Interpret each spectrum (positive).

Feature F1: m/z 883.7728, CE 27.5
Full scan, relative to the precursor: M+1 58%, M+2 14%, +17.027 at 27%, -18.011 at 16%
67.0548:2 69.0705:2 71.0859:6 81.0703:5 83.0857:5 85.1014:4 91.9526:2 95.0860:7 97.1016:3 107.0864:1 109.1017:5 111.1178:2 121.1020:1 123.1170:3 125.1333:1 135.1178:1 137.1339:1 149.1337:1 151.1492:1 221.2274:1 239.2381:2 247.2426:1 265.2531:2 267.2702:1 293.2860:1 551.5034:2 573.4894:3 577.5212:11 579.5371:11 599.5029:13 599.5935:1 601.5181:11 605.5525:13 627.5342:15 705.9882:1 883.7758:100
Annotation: C55H104NaO6+; most likely C55H104O6 as [M+Na]+. No structure assigned. Class: Glycerolipids. Retention time: 1283 s.
Assigned peaks: m/z 67.0548 C5H7+; m/z 69.0705 C5H9+; m/z 71.0859 C5H11+; m/z 81.0703 C6H9+; m/z 83.0857 C6H11+; m/z 85.1014 C6H13+; m/z 95.0860 C7H11+; m/z 97.1016 C7H13+; m/z 107.0864 C8H11+; m/z 109.1017 C8H13+; m/z 111.1178 C8H15+; m/z 121.1020 C9H13+; m/z 123.1170 C9H15+; m/z 125.1333 C9H17+; m/z 135.1178 C10H15+; m/z 137.1339 C10H17+; m/z 149.1337 C11H17+; m/z 221.2274 C16H29+; m/z 239.2381 C16H31O+; m/z 247.2426 C18H31+; m/z 265.2531 C18H33O+; m/z 267.2702 C18H35O+; m/z 293.2860 C20H37O+; m/z 599.5029 C37H68NaO4+; m/z 627.5342 C39H72NaO4+; m/z 883.7758 C55H104NaO6+ (precursor)

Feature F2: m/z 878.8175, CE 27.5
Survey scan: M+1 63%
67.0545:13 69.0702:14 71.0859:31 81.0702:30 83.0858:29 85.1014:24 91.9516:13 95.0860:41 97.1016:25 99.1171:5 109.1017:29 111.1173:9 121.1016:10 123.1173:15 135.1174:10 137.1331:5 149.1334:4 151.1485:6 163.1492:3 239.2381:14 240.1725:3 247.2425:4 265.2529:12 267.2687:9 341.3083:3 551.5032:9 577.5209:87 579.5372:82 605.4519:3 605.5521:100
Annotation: triacylglycerol; TG 52:1; C55H104O6; [M+NH4]+. Retention time: 1288 s.
Assigned peaks: m/z 67.0545 C5H7+; m/z 69.0702 C5H9+; m/z 71.0859 C5H11+; m/z 81.0702 C6H9+; m/z 83.0858 C6H11+; m/z 85.1014 C6H13+; m/z 95.0860 C7H11+; m/z 97.1016 C7H13+; m/z 99.1171 C7H15+; m/z 109.1017 C8H13+; m/z 111.1173 C8H15+; m/z 121.1016 C9H13+; m/z 123.1173 C9H15+; m/z 135.1174 C10H15+; m/z 137.1331 C10H17+; m/z 151.1485 C11H19+; m/z 239.2381 C16H31O+; m/z 247.2425 C18H31+; m/z 265.2529 C18H33O+; m/z 267.2687 C18H35O+; m/z 551.5032 C35H67O4+; m/z 577.5209 C37H69O4+; m/z 579.5372 C37H71O4+; m/z 605.5521 C39H73O4+

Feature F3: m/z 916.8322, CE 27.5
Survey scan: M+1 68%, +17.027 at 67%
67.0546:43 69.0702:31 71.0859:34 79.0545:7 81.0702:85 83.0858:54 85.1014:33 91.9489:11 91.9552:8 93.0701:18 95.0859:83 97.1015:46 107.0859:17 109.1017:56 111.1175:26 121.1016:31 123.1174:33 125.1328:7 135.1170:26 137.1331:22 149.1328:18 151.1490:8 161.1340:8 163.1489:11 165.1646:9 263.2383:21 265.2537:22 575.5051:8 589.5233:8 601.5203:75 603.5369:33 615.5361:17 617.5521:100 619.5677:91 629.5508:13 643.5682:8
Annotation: [M+NH4]+ of TG 55:3, C58H106O6 (rule-based lipid annotation). Retention time: 1283 s.
Assigned peaks: m/z 67.0546 C5H7+; m/z 69.0702 C5H9+; m/z 71.0859 C5H11+; m/z 79.0545 C6H7+; m/z 81.0702 C6H9+; m/z 83.0858 C6H11+; m/z 85.1014 C6H13+; m/z 93.0701 C7H9+; m/z 95.0859 C7H11+; m/z 97.1015 C7H13+; m/z 107.0859 C8H11+; m/z 109.1017 C8H13+; m/z 111.1175 C8H15+; m/z 121.1016 C9H13+; m/z 123.1174 C9H15+; m/z 125.1328 C9H17+; m/z 135.1170 C10H15+; m/z 137.1331 C10H17+; m/z 149.1328 C11H17+; m/z 151.1490 C11H19+; m/z 161.1340 C12H17+; m/z 163.1489 C12H19+; m/z 165.1646 C12H21+; m/z 263.2383 C18H31O+; m/z 265.2537 C18H33O+; m/z 575.5051 C37H67O4+; m/z 589.5233 C38H69O4+; m/z 601.5203 C39H69O4+; m/z 603.5369 C39H71O4+; m/z 615.5361 C40H71O4+; m/z 617.5521 C40H73O4+; m/z 619.5677 C40H75O4+; m/z 629.5508 C41H73O4+; m/z 643.5682 C42H75O4+

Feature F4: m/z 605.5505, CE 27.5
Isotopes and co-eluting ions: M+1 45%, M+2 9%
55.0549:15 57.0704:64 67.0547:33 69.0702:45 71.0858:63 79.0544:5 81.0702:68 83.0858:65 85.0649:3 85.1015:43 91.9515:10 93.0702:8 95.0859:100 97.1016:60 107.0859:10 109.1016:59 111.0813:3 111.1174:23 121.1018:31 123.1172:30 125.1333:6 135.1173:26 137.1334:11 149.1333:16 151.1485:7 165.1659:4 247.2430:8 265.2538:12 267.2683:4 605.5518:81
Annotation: Composition C39H73O4+; not identified further. Class: Glycerolipids. Retention time: 1285 s.
Assigned peaks: m/z 55.0549 C4H7+; m/z 57.0704 C4H9+; m/z 67.0547 C5H7+; m/z 69.0702 C5H9+; m/z 71.0858 C5H11+; m/z 79.0544 C6H7+; m/z 81.0702 C6H9+; m/z 83.0858 C6H11+; m/z 85.1015 C6H13+; m/z 93.0702 C7H9+; m/z 95.0859 C7H11+; m/z 97.1016 C7H13+; m/z 107.0859 C8H11+; m/z 109.1016 C8H13+; m/z 111.1174 C8H15+; m/z 121.1018 C9H13+; m/z 123.1172 C9H15+; m/z 125.1333 C9H17+; m/z 135.1173 C10H15+; m/z 137.1334 C10H17+; m/z 149.1333 C11H17+; m/z 151.1485 C11H19+; m/z 247.2430 C18H31+; m/z 265.2538 C18H33O+; m/z 605.5518 C39H73O4+ (precursor)

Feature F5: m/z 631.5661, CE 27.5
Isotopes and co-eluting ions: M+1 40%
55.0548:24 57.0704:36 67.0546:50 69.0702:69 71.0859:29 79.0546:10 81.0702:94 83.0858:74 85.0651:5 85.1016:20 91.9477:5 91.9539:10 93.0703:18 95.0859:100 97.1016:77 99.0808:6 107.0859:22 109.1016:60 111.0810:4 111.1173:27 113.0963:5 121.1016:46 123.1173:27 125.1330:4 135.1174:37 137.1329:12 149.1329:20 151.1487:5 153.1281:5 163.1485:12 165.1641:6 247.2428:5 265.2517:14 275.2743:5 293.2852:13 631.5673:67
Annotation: C41H75O4+; most likely C41H76O5 as [M+H-H2O]+. No structure assigned. Class: Glycerolipids. Retention time: 1285 s.
Assigned peaks: m/z 55.0548 C4H7+; m/z 57.0704 C4H9+; m/z 67.0546 C5H7+; m/z 69.0702 C5H9+; m/z 71.0859 C5H11+; m/z 79.0546 C6H7+; m/z 81.0702 C6H9+; m/z 83.0858 C6H11+; m/z 85.0651 C5H9O+; m/z 85.1016 C6H13+; m/z 93.0703 C7H9+; m/z 95.0859 C7H11+; m/z 97.1016 C7H13+; m/z 99.0808 C6H11O+; m/z 107.0859 C8H11+; m/z 109.1016 C8H13+; m/z 111.1173 C8H15+; m/z 113.0963 C7H13O+; m/z 121.1016 C9H13+; m/z 123.1173 C9H15+; m/z 125.1330 C9H17+; m/z 135.1174 C10H15+; m/z 137.1329 C10H17+; m/z 149.1329 C11H17+; m/z 151.1487 C11H19+; m/z 153.1281 C10H17O+; m/z 163.1485 C12H19+; m/z 165.1641 C12H21+; m/z 247.2428 C18H31+; m/z 265.2517 C18H33O+; m/z 275.2743 C20H35+; m/z 293.2852 C20H37O+; m/z 631.5673 C41H75O4+ (precursor)

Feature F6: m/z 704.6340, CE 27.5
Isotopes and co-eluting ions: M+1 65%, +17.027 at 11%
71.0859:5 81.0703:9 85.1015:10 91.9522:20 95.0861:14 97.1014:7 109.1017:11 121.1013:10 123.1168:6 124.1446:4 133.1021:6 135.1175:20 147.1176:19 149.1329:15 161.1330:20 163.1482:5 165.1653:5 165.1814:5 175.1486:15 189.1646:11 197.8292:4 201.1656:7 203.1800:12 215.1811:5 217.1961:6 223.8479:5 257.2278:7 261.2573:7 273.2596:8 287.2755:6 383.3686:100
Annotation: C48H82NO2+; most likely C48H78O2 as [M+NH4]+. No structure assigned. Class: Steroids and steroid derivatives. Retention time: 1291 s.
Assigned peaks: m/z 71.0859 C5H11+; m/z 81.0703 C6H9+; m/z 85.1015 C6H13+; m/z 95.0861 C7H11+; m/z 97.1014 C7H13+; m/z 109.1017 C8H13+; m/z 121.1013 C9H13+; m/z 123.1168 C9H15+; m/z 133.1021 C10H13+; m/z 135.1175 C10H15+; m/z 147.1176 C11H15+; m/z 149.1329 C11H17+; m/z 161.1330 C12H17+; m/z 163.1482 C12H19+; m/z 165.1653 C12H21+; m/z 175.1486 C13H19+; m/z 189.1646 C14H21+; m/z 201.1656 C15H21+; m/z 203.1800 C15H23+; m/z 215.1811 C16H23+; m/z 217.1961 C16H25+; m/z 257.2278 C19H29+; m/z 261.2573 C19H33+; m/z 273.2596 C20H33+; m/z 287.2755 C21H35+; m/z 383.3686 C28H47+
Chance of each structure for C48H78O2 [M+NH4]+: CCCCCC=CCC=CCC=CCCCCCCC(=O)OC1CCC2(C)C(=CCC3C2CCC2(C)C(C(C)C=CC(C)C(C)C)CCC32)C1 (0.50); CCC=CCC=CCC=CCC=CCCCCCC(=O)OC1CCC2(C)C(=CCC3C2CCC2(C)C(C(C)CCC(CC)C(C)C)CCC32)C1 (0.06); none of these (0.44)

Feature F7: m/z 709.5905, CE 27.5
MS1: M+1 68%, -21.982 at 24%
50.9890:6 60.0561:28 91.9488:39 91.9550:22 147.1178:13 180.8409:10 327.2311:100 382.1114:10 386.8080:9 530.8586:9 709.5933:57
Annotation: C48H78NaO2+; most likely C48H78O2 as [M+Na]+. No structure assigned. Class: Steroids and steroid derivatives. This ion alone may not settle the call. Retention time: 1291 s.
Assigned peaks: m/z 147.1178 C11H15+; m/z 709.5933 C48H78NaO2+ (precursor)

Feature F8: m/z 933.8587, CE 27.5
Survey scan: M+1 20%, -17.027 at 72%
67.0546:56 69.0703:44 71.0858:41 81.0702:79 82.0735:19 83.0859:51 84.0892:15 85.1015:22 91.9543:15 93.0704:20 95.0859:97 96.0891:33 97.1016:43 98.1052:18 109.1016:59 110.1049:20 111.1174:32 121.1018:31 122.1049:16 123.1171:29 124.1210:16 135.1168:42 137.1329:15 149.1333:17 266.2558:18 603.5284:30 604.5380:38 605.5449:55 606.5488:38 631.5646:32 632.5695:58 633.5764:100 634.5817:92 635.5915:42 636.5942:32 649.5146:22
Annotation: Composition C58H113N2O6+; not identified further. This ion alone may not settle the call. Retention time: 1286 s.
Assigned peaks: m/z 67.0546 C5H7+; m/z 69.0703 C5H9+; m/z 71.0858 C5H11+; m/z 81.0702 C6H9+; m/z 83.0859 C6H11+; m/z 85.1015 C6H13+; m/z 93.0704 C7H9+; m/z 95.0859 C7H11+; m/z 97.1016 C7H13+; m/z 109.1016 C8H13+; m/z 111.1174 C8H15+; m/z 121.1018 C9H13+; m/z 123.1171 C9H15+; m/z 135.1168 C10H15+; m/z 137.1329 C10H17+; m/z 149.1333 C11H17+; m/z 603.5284 C34H71N2O6+; m/z 605.5449 C34H73N2O6+; m/z 606.5488 C38H72NO4+; m/z 633.5764 C36H77N2O6+; m/z 634.5817 C40H76NO4+; m/z 636.5942 C40H78NO4+

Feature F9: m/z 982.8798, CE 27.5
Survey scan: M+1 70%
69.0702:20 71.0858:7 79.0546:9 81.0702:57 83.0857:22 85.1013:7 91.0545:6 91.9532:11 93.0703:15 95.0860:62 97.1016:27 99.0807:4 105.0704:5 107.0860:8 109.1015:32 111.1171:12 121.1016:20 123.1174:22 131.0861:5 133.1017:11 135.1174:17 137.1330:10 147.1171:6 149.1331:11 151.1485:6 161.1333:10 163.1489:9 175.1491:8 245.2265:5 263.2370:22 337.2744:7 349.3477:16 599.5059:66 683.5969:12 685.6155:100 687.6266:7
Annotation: Lipid: TG 60:5 (C63H112O6, [M+NH4]+). Retention time: 1288 s.
Assigned peaks: m/z 69.0702 C5H9+; m/z 71.0858 C5H11+; m/z 79.0546 C6H7+; m/z 81.0702 C6H9+; m/z 83.0857 C6H11+; m/z 85.1013 C6H13+; m/z 91.0545 C7H7+; m/z 93.0703 C7H9+; m/z 95.0860 C7H11+; m/z 97.1016 C7H13+; m/z 99.0807 C6H11O+; m/z 105.0704 C8H9+; m/z 107.0860 C8H11+; m/z 109.1015 C8H13+; m/z 111.1171 C8H15+; m/z 121.1016 C9H13+; m/z 123.1174 C9H15+; m/z 131.0861 C10H11+; m/z 133.1017 C10H13+; m/z 135.1174 C10H15+; m/z 137.1330 C10H17+; m/z 147.1171 C11H15+; m/z 149.1331 C11H17+; m/z 151.1485 C11H19+; m/z 161.1333 C12H17+; m/z 163.1489 C12H19+; m/z 175.1491 C13H19+; m/z 245.2265 C18H29+; m/z 263.2370 C18H31O+; m/z 337.2744 C21H37O3+; m/z 349.3477 C24H45O+; m/z 599.5059 C39H67O4+; m/z 683.5969 C45H79O4+; m/z 685.6155 C45H81O4+; m/z 687.6266 C45H83O4+

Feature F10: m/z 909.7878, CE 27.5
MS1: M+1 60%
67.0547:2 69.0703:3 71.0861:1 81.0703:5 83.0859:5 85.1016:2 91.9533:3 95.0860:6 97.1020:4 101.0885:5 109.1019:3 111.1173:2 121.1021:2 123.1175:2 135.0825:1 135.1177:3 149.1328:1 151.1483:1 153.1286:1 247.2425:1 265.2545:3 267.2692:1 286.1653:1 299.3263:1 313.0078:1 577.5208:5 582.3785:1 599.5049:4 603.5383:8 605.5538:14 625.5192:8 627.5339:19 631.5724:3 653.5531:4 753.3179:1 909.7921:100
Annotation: Tentative composition C57H106NaO6+. Retention time: 1285 s.
Assigned peaks: m/z 67.0547 C5H7+; m/z 69.0703 C5H9+; m/z 71.0861 C5H11+; m/z 81.0703 C6H9+; m/z 83.0859 C6H11+; m/z 85.1016 C6H13+; m/z 95.0860 C7H11+; m/z 97.1020 C7H13+; m/z 109.1019 C8H13+; m/z 111.1173 C8H15+; m/z 121.1021 C9H13+; m/z 123.1175 C9H15+; m/z 135.1177 C10H15+; m/z 149.1328 C11H17+; m/z 151.1483 C11H19+; m/z 153.1286 C10H17O+; m/z 247.2425 C18H31+; m/z 265.2545 C18H33O+; m/z 267.2692 C18H35O+; m/z 625.5192 C39H70NaO4+; m/z 631.5724 C41H75O4+; m/z 653.5531 C41H74NaO4+; m/z 909.7921 C57H106NaO6+ (precursor)

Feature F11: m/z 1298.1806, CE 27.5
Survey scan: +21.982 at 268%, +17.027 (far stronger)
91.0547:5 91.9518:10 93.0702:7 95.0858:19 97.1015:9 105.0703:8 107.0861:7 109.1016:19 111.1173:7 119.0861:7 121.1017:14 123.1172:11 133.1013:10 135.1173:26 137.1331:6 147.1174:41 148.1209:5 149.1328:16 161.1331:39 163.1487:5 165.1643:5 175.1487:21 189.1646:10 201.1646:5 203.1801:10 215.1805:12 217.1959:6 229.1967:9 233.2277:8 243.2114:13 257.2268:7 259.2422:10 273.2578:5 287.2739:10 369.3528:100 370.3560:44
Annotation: [2M+H]+ of CE 18:2, C45H76O2. This ion alone may not settle the call. Retention time: 1294 s.
Assigned peaks: m/z 91.0547 C7H7+; m/z 93.0702 C7H9+; m/z 95.0858 C7H11+; m/z 97.1015 C7H13+; m/z 105.0703 C8H9+; m/z 107.0861 C8H11+; m/z 109.1016 C8H13+; m/z 111.1173 C8H15+; m/z 119.0861 C9H11+; m/z 121.1017 C9H13+; m/z 123.1172 C9H15+; m/z 133.1013 C10H13+; m/z 135.1173 C10H15+; m/z 137.1331 C10H17+; m/z 147.1174 C11H15+; m/z 149.1328 C11H17+; m/z 161.1331 C12H17+; m/z 163.1487 C12H19+; m/z 165.1643 C12H21+; m/z 175.1487 C13H19+; m/z 189.1646 C14H21+; m/z 201.1646 C15H21+; m/z 203.1801 C15H23+; m/z 215.1805 C16H23+; m/z 217.1959 C16H25+; m/z 229.1967 C17H25+; m/z 233.2277 C17H29+; m/z 243.2114 C18H27+; m/z 257.2268 C19H29+; m/z 259.2422 C19H31+; m/z 273.2578 C20H33+; m/z 287.2739 C21H35+; m/z 369.3528 C27H45+

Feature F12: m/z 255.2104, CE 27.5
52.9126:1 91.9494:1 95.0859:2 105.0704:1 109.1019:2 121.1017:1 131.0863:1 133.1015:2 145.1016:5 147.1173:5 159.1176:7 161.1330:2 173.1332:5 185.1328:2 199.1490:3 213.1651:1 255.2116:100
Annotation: Composition C19H27+; not identified further. Class: Steroids and steroid derivatives. Retention time: 1295 s.
Assigned peaks: m/z 95.0859 C7H11+; m/z 105.0704 C8H9+; m/z 109.1019 C8H13+; m/z 121.1017 C9H13+; m/z 131.0863 C10H11+; m/z 133.1015 C10H13+; m/z 145.1016 C11H13+; m/z 147.1173 C11H15+; m/z 159.1176 C12H15+; m/z 161.1330 C12H17+; m/z 173.1332 C13H17+; m/z 185.1328 C14H17+; m/z 199.1490 C15H19+; m/z 213.1651 C16H21+; m/z 255.2116 C19H27+ (precursor)
Chance of each structure for C19H30O2 [M+H-2H2O]+: CC12C=CCC1C1C(O)CC3CC(O)CCC3(C)C1CC2 (0.10); none of these (0.90)

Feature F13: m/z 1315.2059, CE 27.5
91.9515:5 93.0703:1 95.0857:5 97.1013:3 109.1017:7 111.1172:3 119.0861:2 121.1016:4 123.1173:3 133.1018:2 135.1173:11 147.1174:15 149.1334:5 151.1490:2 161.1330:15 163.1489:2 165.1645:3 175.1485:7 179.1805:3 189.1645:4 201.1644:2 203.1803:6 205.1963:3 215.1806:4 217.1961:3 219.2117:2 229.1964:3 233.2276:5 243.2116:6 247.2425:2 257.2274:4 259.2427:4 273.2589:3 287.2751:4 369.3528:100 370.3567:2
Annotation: [2M+NH4]+ of CE 18:2, C45H76O2. This ion alone may not settle the call. Retention time: 1296 s.
Assigned peaks: m/z 95.0857 C7H11+; m/z 109.1017 C8H13+; m/z 121.1016 C9H13+; m/z 135.1173 C10H15+; m/z 147.1174 C11H15+; m/z 149.1334 C11H17+; m/z 161.1330 C12H17+; m/z 175.1485 C13H19+; m/z 189.1645 C14H21+; m/z 203.1803 C15H23+; m/z 215.1806 C16H23+; m/z 233.2276 C17H29+; m/z 243.2116 C18H27+; m/z 287.2751 C21H35+; m/z 369.3528 C27H45+

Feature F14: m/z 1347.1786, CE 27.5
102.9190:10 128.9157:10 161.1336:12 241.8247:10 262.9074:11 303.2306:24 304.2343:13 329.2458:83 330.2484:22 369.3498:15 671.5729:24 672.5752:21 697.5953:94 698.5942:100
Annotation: No confident match or formula. Retention time: 1291 s.

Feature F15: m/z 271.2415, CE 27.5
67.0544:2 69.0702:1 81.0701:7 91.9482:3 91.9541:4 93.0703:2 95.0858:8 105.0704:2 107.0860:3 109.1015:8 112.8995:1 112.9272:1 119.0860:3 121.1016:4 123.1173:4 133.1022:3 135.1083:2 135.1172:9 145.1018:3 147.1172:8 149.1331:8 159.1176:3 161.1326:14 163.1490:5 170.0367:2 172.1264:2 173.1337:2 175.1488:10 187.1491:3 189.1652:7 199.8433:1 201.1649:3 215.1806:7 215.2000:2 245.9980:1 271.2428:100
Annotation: Composition C20H31+; not identified further. Retention time: 1280 s.
Assigned peaks: m/z 67.0544 C5H7+; m/z 69.0702 C5H9+; m/z 81.0701 C6H9+; m/z 93.0703 C7H9+; m/z 95.0858 C7H11+; m/z 105.0704 C8H9+; m/z 107.0860 C8H11+; m/z 109.1015 C8H13+; m/z 119.0860 C9H11+; m/z 121.1016 C9H13+; m/z 123.1173 C9H15+; m/z 133.1022 C10H13+; m/z 135.1172 C10H15+; m/z 145.1018 C11H13+; m/z 147.1172 C11H15+; m/z 149.1331 C11H17+; m/z 159.1176 C12H15+; m/z 161.1326 C12H17+; m/z 163.1490 C12H19+; m/z 172.1264 C13H16+•; m/z 173.1337 C13H17+; m/z 175.1488 C13H19+; m/z 187.1491 C14H19+; m/z 189.1652 C14H21+; m/z 201.1649 C15H21+; m/z 215.1806 C16H23+; m/z 271.2428 C20H31+ (precursor)

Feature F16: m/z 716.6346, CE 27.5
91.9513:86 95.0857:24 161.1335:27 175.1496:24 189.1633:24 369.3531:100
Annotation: Lipid: CE 22:5 (C49H78O2, [M+NH4]+). Retention time: 1292 s.
Assigned peaks: m/z 95.0857 C7H11+; m/z 161.1335 C12H17+; m/z 175.1496 C13H19+; m/z 189.1633 C14H21+; m/z 369.3531 C27H45+

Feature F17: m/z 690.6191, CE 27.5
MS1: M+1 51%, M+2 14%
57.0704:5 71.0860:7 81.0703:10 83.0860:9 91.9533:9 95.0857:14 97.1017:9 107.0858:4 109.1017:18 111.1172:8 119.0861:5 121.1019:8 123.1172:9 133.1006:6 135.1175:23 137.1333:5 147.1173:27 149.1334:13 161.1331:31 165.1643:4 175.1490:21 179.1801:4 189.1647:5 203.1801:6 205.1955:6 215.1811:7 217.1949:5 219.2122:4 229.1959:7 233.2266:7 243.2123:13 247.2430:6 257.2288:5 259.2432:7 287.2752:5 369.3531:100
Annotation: CE 20:4, C47H76O2, [M+NH4]+; cholesteryl ester by its class-specific fragments. Retention time: 1282 s.
Assigned peaks: m/z 57.0704 C4H9+; m/z 71.0860 C5H11+; m/z 81.0703 C6H9+; m/z 83.0860 C6H11+; m/z 95.0857 C7H11+; m/z 97.1017 C7H13+; m/z 107.0858 C8H11+; m/z 109.1017 C8H13+; m/z 111.1172 C8H15+; m/z 119.0861 C9H11+; m/z 121.1019 C9H13+; m/z 123.1172 C9H15+; m/z 133.1006 C10H13+; m/z 135.1175 C10H15+; m/z 137.1333 C10H17+; m/z 147.1173 C11H15+; m/z 149.1334 C11H17+; m/z 161.1331 C12H17+; m/z 165.1643 C12H21+; m/z 175.1490 C13H19+; m/z 179.1801 C13H23+; m/z 189.1647 C14H21+; m/z 203.1801 C15H23+; m/z 205.1955 C15H25+; m/z 215.1811 C16H23+; m/z 217.1949 C16H25+; m/z 219.2122 C16H27+; m/z 229.1959 C17H25+; m/z 233.2266 C17H29+; m/z 243.2123 C18H27+; m/z 247.2430 C18H31+; m/z 257.2288 C19H29+; m/z 259.2432 C19H31+; m/z 287.2752 C21H35+; m/z 369.3531 C27H45+

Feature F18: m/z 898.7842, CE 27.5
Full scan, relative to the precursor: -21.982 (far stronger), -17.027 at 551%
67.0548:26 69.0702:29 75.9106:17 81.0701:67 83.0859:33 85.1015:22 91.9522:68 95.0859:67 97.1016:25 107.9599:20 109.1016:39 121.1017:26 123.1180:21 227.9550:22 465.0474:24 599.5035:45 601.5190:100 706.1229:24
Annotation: C57H104NO6+; most likely C57H100O6 as [M+NH4]+. No structure assigned. Class: Glycerolipids. Retention time: 1280 s.
Assigned peaks: m/z 67.0548 C5H7+; m/z 69.0702 C5H9+; m/z 81.0701 C6H9+; m/z 83.0859 C6H11+; m/z 85.1015 C6H13+; m/z 95.0859 C7H11+; m/z 97.1016 C7H13+; m/z 109.1016 C8H13+; m/z 121.1017 C9H13+; m/z 123.1180 C9H15+; m/z 599.5035 C39H67O4+; m/z 601.5190 C39H69O4+

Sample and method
Sample origin: Mus musculus
Acquired on: Thermo Q Exactive Orbitrap
Study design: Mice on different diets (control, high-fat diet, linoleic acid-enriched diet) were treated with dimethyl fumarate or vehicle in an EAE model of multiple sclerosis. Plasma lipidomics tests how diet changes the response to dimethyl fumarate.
Medium: control diet
Treatment: dimethyl fumarate
Material: blood plasma
This injection: sample source: Plasma; diet: ctrl
Project: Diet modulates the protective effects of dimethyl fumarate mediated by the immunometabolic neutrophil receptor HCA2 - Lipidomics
